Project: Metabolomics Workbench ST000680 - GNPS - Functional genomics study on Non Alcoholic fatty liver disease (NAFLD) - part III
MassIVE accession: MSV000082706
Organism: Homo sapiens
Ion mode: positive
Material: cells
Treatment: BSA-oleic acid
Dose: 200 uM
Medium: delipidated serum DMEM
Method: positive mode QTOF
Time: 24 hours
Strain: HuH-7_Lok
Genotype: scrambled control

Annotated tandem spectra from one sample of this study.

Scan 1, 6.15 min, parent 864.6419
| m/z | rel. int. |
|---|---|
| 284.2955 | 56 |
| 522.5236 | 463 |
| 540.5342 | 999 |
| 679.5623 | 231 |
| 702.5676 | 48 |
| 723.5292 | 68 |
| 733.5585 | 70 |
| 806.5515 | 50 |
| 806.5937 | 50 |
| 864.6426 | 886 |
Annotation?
C46H90NO13+; most likely C46H89NO13 as [M+H]+. No structure assigned. Likely class: Sphingolipids. Estimated probability 0.94.
Fragment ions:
284.2955 C18H38NO+
522.5236 C34H68NO2+
540.5342 C34H70NO3+
702.5676 C43H76NO6+ (C3H14O7 lost)
733.5585 C44H77O8+ (C2H13NO5 lost)
864.6426 precursor

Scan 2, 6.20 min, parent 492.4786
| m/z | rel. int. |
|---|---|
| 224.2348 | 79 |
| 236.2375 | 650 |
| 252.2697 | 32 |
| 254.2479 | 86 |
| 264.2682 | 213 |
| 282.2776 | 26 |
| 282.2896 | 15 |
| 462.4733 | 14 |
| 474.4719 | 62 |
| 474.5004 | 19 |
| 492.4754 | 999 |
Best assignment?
Composition C32H62NO2+; not identified further. Likely class: Sphingolipids. Estimated probability 1.00.
Fragment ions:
236.2375 C16H30N+
252.2697 C17H34N+
254.2479 C16H32NO+
264.2682 C18H34N+
282.2776 C18H36NO+
492.4754 precursor

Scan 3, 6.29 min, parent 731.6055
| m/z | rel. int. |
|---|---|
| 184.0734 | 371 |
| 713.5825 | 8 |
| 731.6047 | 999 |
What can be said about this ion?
SM 36:1;O2, C41H83N2O6P, [M+H]+; sphingomyelin by its class-specific fragments.
Fragment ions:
184.0734 C5H15NO4P+
731.6047 precursor

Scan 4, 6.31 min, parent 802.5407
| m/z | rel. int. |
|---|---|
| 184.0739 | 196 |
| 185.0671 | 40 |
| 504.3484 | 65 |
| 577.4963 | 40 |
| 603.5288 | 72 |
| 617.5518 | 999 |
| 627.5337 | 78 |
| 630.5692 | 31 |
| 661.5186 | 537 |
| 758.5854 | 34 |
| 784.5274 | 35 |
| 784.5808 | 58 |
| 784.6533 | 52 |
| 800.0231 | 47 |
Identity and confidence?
Precursor ion composition C46H77NO8P+; no structure assigned.
Fragment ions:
184.0739 C5H15NO4P+
504.3484 C33H46NO3+
617.5518 C40H73O4+ (C6H4NO4P lost)
627.5337 C41H71O4+ (C5H6NO4P lost)
661.5186 C44H69O4+ (C2H8NO4P lost)

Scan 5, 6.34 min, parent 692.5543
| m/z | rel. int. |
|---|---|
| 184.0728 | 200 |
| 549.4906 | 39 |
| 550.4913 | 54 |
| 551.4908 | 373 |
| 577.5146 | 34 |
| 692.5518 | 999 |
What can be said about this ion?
[M+H]+ of PC O-30:0, C38H78NO7P (rule-based lipid annotation). Sum composition; the individual chains are not resolved.
Fragment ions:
184.0728 C5H15NO4P+
549.4906 C35H65O4+ (C3H14NO3P lost)
692.5518 precursor

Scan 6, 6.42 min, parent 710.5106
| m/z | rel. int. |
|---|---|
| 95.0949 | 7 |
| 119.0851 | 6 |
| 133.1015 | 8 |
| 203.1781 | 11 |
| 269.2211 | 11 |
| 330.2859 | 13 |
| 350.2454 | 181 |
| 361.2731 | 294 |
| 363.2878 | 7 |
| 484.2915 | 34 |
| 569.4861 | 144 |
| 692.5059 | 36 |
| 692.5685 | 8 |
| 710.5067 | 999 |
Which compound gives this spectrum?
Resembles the [M+H]+ spectrum of PE O-36:5 (m/z 724.5276); the precursor differs by -CH2. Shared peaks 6, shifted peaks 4. That gives C40H72NO7P ([M+H]+). The link is tentative.
Fragment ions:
119.0851 C9H11+
133.1015 C10H13+
350.2454 C17H37NO4P+
361.2731 C23H37O3+
710.5067 precursor

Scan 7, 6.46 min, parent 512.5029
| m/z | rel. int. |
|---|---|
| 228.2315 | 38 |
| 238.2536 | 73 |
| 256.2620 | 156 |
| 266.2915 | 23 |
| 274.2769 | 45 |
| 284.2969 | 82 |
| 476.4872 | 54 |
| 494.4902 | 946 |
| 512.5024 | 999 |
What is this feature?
Lipid Cer 32:0;O2 (C32H65NO3, [M+H]+); chains and positions are not fixed. Estimated probability 0.97.
Fragment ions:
228.2315 C14H30NO+
238.2536 C16H32N+
256.2620 C16H34NO+
494.4902 C32H64NO2+ (H2O lost)
512.5024 precursor

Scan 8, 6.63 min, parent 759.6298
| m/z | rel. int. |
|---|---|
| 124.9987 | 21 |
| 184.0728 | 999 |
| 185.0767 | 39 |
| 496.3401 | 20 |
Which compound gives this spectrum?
Lipid SM 38:1;O2 (C43H87N2O6P, [M+H]+); chains and positions are not fixed. Estimated probability 1.00.
Fragment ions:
184.0728 C5H15NO4P+

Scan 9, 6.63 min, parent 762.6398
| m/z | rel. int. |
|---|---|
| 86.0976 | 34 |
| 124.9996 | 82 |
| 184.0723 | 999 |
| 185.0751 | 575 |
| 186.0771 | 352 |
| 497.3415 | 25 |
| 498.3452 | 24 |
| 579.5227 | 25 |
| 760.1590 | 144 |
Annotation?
Lipid: PC O-35:0 (C43H88NO7P, [M+H]+).
Fragment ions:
124.9996 C2H6O4P+
184.0723 C5H15NO4P+
186.0771 C8H12NO4+

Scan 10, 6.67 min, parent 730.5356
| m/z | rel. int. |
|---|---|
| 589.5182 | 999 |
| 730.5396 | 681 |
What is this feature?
Composition C40H77NO8P+; not identified further. Likely class: Glycerophospholipids. Estimated probability 0.91.
Fragment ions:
589.5182 C38H69O4+ (C2H8NO4P lost)
730.5396 precursor

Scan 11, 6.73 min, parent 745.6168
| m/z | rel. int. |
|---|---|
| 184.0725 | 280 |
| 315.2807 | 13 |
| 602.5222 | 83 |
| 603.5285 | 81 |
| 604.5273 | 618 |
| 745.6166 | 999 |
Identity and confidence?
C42H86N2O6P+; most likely C42H85N2O6P as [M+H]+. No structure assigned. Likely class: Sphingolipids. Estimated probability 0.95.
Fragment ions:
184.0725 C5H15NO4P+
745.6166 precursor

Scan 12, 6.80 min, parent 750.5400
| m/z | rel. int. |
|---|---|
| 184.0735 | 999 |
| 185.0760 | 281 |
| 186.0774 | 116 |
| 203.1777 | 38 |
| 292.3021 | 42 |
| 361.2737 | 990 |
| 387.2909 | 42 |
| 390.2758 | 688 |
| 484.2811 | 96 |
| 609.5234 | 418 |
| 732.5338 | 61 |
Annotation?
Composition C43H77NO7P+; not identified further. Likely class: Glycerophospholipids. Estimated probability 0.99.
Fragment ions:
184.0735 C5H15NO4P+
361.2737 C23H37O3+
387.2909 C25H39O3+
390.2758 C20H41NO4P+
484.2811 C25H43NO6P+
609.5234 C41H69O3+ (C2H8NO4P lost)
732.5338 C43H75NO6P+ (H2O lost)
